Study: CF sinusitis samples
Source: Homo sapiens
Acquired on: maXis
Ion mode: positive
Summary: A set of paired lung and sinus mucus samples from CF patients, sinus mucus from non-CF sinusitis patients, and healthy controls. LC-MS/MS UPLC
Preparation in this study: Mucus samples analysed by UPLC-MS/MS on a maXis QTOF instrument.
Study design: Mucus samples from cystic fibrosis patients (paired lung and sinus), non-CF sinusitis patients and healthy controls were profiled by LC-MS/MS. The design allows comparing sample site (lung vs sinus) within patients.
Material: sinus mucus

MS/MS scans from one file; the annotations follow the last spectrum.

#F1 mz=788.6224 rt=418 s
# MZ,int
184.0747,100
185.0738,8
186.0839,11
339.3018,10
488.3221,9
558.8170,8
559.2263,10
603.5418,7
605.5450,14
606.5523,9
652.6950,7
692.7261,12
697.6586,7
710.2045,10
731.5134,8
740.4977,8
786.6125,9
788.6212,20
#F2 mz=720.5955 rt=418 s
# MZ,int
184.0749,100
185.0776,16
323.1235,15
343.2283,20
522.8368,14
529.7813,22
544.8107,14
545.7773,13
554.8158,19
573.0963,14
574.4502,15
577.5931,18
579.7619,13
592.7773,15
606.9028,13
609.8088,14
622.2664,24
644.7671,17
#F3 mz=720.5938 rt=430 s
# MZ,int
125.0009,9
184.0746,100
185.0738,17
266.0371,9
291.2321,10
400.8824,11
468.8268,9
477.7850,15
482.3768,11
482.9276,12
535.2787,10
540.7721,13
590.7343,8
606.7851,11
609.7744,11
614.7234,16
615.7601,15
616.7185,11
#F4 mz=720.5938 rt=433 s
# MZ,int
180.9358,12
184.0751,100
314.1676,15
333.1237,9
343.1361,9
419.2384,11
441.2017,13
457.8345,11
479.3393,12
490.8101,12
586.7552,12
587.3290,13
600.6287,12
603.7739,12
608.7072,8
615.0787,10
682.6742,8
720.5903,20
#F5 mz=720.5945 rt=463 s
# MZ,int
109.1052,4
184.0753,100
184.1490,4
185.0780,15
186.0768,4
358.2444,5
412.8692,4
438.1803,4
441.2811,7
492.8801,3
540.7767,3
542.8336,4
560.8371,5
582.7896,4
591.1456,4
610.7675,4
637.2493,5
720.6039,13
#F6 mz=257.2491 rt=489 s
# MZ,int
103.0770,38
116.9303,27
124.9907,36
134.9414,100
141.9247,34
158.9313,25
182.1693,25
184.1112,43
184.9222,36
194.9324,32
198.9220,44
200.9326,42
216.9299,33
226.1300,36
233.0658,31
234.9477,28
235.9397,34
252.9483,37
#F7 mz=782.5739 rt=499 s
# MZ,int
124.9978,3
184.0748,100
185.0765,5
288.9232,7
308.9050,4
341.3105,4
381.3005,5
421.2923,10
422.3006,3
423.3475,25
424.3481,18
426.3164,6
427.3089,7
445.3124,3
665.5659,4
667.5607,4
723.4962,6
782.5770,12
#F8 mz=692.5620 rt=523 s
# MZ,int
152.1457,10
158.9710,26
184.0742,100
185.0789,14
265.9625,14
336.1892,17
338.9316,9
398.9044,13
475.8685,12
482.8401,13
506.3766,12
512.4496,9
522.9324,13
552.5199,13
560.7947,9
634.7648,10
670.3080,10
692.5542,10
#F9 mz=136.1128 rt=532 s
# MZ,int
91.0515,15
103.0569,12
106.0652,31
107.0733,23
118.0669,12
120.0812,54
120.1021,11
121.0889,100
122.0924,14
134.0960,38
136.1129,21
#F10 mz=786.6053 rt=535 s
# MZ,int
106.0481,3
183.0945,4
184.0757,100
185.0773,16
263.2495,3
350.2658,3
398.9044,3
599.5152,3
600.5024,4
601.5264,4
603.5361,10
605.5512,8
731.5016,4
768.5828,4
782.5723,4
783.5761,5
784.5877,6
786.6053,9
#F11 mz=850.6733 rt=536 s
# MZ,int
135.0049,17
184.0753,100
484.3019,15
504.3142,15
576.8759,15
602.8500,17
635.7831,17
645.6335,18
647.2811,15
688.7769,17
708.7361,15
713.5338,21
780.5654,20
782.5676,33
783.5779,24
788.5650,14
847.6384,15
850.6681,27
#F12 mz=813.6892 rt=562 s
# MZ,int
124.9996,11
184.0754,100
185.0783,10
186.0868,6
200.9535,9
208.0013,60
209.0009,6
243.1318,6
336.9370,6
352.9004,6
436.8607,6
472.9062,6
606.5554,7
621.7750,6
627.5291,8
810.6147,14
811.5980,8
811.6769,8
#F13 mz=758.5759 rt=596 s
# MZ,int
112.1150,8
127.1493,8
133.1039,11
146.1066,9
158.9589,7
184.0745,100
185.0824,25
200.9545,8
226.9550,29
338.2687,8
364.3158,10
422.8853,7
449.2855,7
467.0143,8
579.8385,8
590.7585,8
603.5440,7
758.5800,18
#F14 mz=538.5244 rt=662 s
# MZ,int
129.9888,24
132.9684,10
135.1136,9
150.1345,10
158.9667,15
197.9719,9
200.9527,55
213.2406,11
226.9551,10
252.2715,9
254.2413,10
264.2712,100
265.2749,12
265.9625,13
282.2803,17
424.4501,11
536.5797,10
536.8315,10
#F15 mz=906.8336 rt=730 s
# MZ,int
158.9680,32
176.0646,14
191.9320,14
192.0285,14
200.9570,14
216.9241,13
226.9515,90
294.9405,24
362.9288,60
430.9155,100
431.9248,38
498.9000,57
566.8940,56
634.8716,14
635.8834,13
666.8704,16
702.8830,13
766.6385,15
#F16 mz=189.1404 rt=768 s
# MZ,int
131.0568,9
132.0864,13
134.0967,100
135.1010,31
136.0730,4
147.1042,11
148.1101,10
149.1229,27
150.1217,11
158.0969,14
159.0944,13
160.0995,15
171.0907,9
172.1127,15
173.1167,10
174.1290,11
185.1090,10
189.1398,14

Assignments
F1 (788.6224): [M+H]+ of PC 36:1, C44H86NO8P (rule-based lipid annotation).
F2 (720.5955): Lipid: PC O-32:0 (C40H82NO7P, [M+H]+). Only the total of carbons and double bonds is known.
F3 (720.5938): ether phosphatidylcholine; PC O-32:0; C40H82NO7P; [M+H]+.
F4 (720.5938): Lipid: PC O-32:0 (C40H82NO7P, [M+H]+). Only the total of carbons and double bonds is known.
F5 (720.5945): ether phosphatidylcholine; PC O-32:0; C40H82NO7P; [M+H]+. Sum composition; the individual chains are not resolved.
F6 (257.2491): Not annotated.
F7 (782.5739): Fragment formulas: 423.3475 C26H47O4+, 421.2923 C32H37+, 184.0748 C5H15NO4P+. Lipid PC 36:4 (C44H80NO8P, [M+H]+); chains and positions are not fixed.
F8 (692.5620): Lipid: PC O-30:0 (C38H78NO7P, [M+H]+). Only the total of carbons and double bonds is known.
F9 (136.1128): Composition C9H14N+; not identified further. Likely class: Pyridines and derivatives.
F10 (786.6053): Composition C44H85NO8P+; not identified further. Likely class: Glycerophospholipids.
F11 (850.6733): ether phosphatidylcholine; PC O-42:5; C50H92NO7P; [M+H]+. Only the total of carbons and double bonds is known.
F12 (813.6892): Fragments are those of a sphingomyelin. Mass fits SM 42:2;O2, C47H93N2O6P, as [M+H]+.
F13 (758.5759): Ion C42H81NO8P+, likely [M+H]+ of C42H80NO8P; structure open. Likely class: Glycerophospholipids.
F14 (538.5244): [M+H]+ of Cer 18:1;O2/16:0, C34H67NO3 (rule-based lipid annotation).
F15 (906.8336): No annotation.
F16 (189.1404): Ion C12H17N2+, likely [M+H]+ of C12H16N2; structure open.
